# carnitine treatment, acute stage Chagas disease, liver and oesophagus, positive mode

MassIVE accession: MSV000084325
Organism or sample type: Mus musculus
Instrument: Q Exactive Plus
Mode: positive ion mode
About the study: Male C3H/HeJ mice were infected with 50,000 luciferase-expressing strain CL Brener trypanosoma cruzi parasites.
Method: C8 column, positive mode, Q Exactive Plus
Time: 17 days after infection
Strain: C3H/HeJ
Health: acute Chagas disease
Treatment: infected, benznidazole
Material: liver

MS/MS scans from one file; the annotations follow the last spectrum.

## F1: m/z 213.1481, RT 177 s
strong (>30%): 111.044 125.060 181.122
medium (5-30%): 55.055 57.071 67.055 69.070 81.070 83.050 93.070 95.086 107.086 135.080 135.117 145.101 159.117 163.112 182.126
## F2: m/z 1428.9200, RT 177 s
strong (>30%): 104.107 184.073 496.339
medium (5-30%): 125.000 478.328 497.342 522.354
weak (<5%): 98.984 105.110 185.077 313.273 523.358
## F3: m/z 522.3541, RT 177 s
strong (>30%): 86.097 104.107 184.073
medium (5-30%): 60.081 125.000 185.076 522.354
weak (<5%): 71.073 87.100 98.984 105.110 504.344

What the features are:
F1 (213.1481): The ion is C12H21O3+.
Annotated peaks: 55.055 = C4H7+; 57.071 = C4H9+; 67.055 = C5H7+; 69.070 = C5H9+; 81.070 = C6H9+; 83.050 = C5H7O+; 93.070 = C7H9+; 95.086 = C7H11+; 107.086 = C8H11+; 111.044 = C6H7O2+; 125.060 = C7H9O2+; 135.080 = C9H11O+; 135.117 = C10H15+; 145.101 = C11H13+; 159.117 = C12H15+; 163.112 = C11H15O+; 181.122 = C11H17O2+
F2 (1428.9200): No annotation.
F3 (522.3541): Lipid: LPC 18:1 (C26H52NO7P, [M+H]+).
Annotated peaks: 60.081 = C3H10N+; 86.097 = C5H12N+; 104.107 = C5H14NO+; 125.000 = C2H6O4P+; 184.073 = C5H15NO4P+; 504.344 = C26H51NO6P+; 522.354 = precursor
